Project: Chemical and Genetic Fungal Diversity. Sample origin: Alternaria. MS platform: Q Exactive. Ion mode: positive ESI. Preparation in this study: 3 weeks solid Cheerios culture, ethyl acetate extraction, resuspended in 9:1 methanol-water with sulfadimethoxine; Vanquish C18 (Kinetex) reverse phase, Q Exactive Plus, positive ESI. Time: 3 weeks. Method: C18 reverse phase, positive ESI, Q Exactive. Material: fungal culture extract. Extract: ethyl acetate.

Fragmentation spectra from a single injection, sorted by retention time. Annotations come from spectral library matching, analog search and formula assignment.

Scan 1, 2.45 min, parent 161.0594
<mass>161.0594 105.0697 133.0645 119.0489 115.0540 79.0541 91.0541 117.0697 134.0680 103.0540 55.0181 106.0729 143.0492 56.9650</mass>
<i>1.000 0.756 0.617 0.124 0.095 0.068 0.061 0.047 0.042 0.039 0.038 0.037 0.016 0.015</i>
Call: Ion formula C10H9O2+; adduct and structure open.
Fragment ions: 161.0594 precursor; 133.0645 C9H9O+ (CO lost); 119.0489 C8H7O+ (C2H2O lost); 117.0697 C9H9+ (CO2 lost); 115.0540 C9H7+ (CH2O2 lost); 105.0697 C8H9+ (C2O2 lost); 103.0540 C8H7+ (C2H2O2 lost); 91.0541 C7H7+ (C3H2O2 lost); 79.0541 C6H7+ (C4H2O2 lost); 55.0181 C3H3O+

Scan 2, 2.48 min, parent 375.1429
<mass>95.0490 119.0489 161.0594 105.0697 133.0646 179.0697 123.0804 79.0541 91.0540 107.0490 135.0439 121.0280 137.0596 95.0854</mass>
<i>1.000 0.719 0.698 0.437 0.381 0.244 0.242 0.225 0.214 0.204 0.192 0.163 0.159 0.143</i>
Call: Ion formula probably C20H23O7+.
Fragment ions: 179.0697 C10H11O3+; 161.0594 C10H9O2+; 137.0596 C8H9O2+; 135.0439 C8H7O2+; 133.0646 C9H9O+; 123.0804 C8H11O+; 121.0280 C7H5O2+; 119.0489 C8H7O+; 107.0490 C7H7O+; 105.0697 C8H9+; 95.0854 C7H11+; 95.0490 C6H7O+; 91.0540 C7H7+; 79.0541 C6H7+

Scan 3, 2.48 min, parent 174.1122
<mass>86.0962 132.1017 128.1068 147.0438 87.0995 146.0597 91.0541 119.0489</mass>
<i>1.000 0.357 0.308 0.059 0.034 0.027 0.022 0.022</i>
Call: Neutral formula C8H15NO3 ([M+H]+); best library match N-acetyl-l-leucine, SMILES CC(=O)NC(CC(C)C)C(=O)O. Alternative with the same formula: N-Acetyl-D-allo-isoleucine (CCC(C)C(N=C(C)O)C(=O)O). (Organic acids and derivatives / Carboxylic acids and derivatives).
Fragment ions: 132.1017 C6H14NO2+ (C2H2O lost); 128.1068 C7H14NO+ (CH2O2 lost); 86.0962 C5H12N+ (C3H4O3 lost)

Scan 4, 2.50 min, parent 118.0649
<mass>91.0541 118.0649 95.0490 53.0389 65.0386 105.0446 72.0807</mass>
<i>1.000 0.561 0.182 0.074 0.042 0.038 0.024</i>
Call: Ion formula C8H8N+; adduct and structure open.
Fragment ions: 118.0649 precursor; 91.0541 C7H7+ (HCN lost); 65.0386 C5H5+ (C3H3N lost); 53.0389 C4H5+ (C4H3N lost)

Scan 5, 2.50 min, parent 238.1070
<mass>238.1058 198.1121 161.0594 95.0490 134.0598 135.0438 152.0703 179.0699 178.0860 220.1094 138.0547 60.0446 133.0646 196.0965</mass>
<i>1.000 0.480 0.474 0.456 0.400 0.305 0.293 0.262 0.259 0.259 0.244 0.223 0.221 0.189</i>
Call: Ion formula C12H16NO4+; adduct and structure open.
Fragment ions: 238.1058 precursor; 196.0965 C10H14NO3+ (C2H2O lost); 179.0699 C10H11O3+ (C2H5NO lost); 178.0860 C10H12NO2+ (C2H4O2 lost); 161.0594 C10H9O2+ (C2H7NO2 lost); 152.0703 C8H10NO2+ (C4H6O2 lost); 138.0547 C7H8NO2+; 135.0438 C8H7O2+; 134.0598 C8H8NO+; 133.0646 C9H9O+; 95.0490 C6H7O+; 60.0446 C2H6NO+

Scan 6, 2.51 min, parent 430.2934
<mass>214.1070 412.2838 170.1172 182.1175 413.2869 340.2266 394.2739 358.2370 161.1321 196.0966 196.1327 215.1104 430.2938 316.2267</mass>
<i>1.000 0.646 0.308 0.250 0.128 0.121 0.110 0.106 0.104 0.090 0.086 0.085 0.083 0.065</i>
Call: C26H39NO4, [M+H]+, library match (level 2). SMILES C(C)(CC)c1c(O)c(C(=O)C2C3C(C)CC(C)CC3C=CC2C2(C)OC2C)c(O)n1C.
Fragment ions: 430.2938 precursor; 412.2838 C26H38NO3+ (H2O lost); 394.2739 C26H36NO2+ (2 H2O lost); 358.2370 C22H32NO3+ (C4H8O lost); 340.2266 C22H30NO2+ (C4H10O2 lost); 316.2267 C20H30NO2+; 214.1070 C10H16NO4+; 196.1327 C11H18NO2+; 196.0966 C10H14NO3+; 182.1175 C10H16NO2+; 170.1172 C9H16NO2+; 161.1321 C12H17+

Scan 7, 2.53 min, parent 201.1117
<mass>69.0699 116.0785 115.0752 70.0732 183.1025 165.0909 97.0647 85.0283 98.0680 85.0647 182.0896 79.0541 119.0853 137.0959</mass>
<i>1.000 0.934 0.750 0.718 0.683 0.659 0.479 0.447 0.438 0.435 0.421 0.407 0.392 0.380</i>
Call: Ion formula C10H17O4+; adduct and structure open.
Fragment ions: 165.0909 C10H13O2+ (2 H2O lost); 137.0959 C9H13O+ (CH2O2 + H2O lost); 119.0853 C9H11+ (CH6O4 lost); 115.0752 C6H11O2+ (C4H6O2 lost); 97.0647 C6H9O+; 85.0647 C5H9O+; 85.0283 C4H5O2+; 79.0541 C6H7+; 69.0699 C5H9+

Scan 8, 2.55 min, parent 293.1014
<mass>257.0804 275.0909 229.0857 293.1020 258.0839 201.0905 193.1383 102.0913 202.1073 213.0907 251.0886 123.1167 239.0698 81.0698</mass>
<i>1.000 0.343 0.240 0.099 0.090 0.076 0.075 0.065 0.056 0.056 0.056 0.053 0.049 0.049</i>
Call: C15H16O6, [M+H]+: Altenuene or an isomer (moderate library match). COc1cc(O)c2c(c1)C1=CC(O)C(O)CC1(C)OC2=O. Belongs to Organoheterocyclic compounds / Benzopyrans.
Fragment ions: 293.1020 precursor; 275.0909 C15H15O5+ (H2O lost); 257.0804 C15H13O4+ (2 H2O lost); 239.0698 C15H11O3+ (3 H2O lost); 229.0857 C14H13O3+ (CH2O2 + H2O lost); 213.0907 C14H13O2+ (CH4O4 lost); 201.0905 C13H13O2+ (C2H4O4 lost)

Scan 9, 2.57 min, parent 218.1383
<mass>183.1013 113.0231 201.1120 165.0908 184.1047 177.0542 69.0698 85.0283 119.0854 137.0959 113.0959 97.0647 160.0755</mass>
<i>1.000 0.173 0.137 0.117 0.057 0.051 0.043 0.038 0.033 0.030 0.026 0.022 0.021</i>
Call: Ion formula C10H20NO4+; adduct and structure open.
Fragment ions: 201.1120 C10H17O4+ (NH3 lost); 183.1013 C10H15O3+ (H2O + NH3 lost); 165.0908 C10H13O2+ (2 H2O + NH3 lost); 113.0231 C5H5O3+; 69.0698 C5H9+

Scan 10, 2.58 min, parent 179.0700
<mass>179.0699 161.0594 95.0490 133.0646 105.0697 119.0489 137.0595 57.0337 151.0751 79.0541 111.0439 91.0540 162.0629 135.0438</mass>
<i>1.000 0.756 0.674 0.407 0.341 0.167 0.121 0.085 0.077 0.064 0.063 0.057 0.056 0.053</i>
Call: Ion formula C10H11O3+; adduct and structure open.
Fragment ions: 179.0699 precursor; 161.0594 C10H9O2+ (H2O lost); 151.0751 C9H11O2+ (CO lost); 137.0595 C8H9O2+ (C2H2O lost); 135.0438 C8H7O2+ (C2H4O lost); 133.0646 C9H9O+ (CH2O2 lost); 119.0489 C8H7O+ (C2H4O2 lost); 111.0439 C6H7O2+ (C4H4O lost); 105.0697 C8H9+ (C2H2O3 lost); 95.0490 C6H7O+ (C4H4O2 lost); 91.0540 C7H7+ (C3H4O3 lost); 79.0541 C6H7+; 57.0337 C3H5O+

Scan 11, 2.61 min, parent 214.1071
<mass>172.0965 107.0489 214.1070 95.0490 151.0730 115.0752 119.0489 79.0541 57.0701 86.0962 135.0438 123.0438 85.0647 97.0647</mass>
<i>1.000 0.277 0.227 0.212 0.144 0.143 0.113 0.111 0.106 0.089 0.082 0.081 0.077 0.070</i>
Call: Ion formula C10H16NO4+; adduct and structure open.
Fragment ions: 214.1070 precursor; 172.0965 C8H14NO3+ (C2H2O lost); 135.0438 C8H7O2+ (C2H9NO2 lost); 123.0438 C7H7O2+ (C3H9NO2 lost); 119.0489 C8H7O+ (C2H9NO3 lost); 115.0752 C6H11O2+ (C4H5NO2 lost); 107.0489 C7H7O+; 97.0647 C6H9O+; 95.0490 C6H7O+; 85.0647 C5H9O+; 79.0541 C6H7+; 57.0701 C4H9+

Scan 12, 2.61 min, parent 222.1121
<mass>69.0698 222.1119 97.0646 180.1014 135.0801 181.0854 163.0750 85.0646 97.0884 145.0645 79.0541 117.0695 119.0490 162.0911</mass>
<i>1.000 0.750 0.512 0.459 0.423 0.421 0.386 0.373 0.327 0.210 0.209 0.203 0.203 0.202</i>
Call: Ion formula C12H16NO3+; adduct and structure open.
Fragment ions: 222.1119 precursor; 181.0854 C10H13O3+ (C2H3N lost); 180.1014 C10H14NO2+ (C2H2O lost); 163.0750 C10H11O2+ (C2H5NO lost); 162.0911 C10H12NO+ (C2H4O2 lost); 145.0645 C10H9O+ (C2H7NO2 lost); 135.0801 C9H11O+ (C3H5NO2 lost); 119.0490 C8H7O+; 117.0695 C9H9+; 97.0646 C6H9O+; 85.0646 C5H9O+; 79.0541 C6H7+; 69.0698 C5H9+
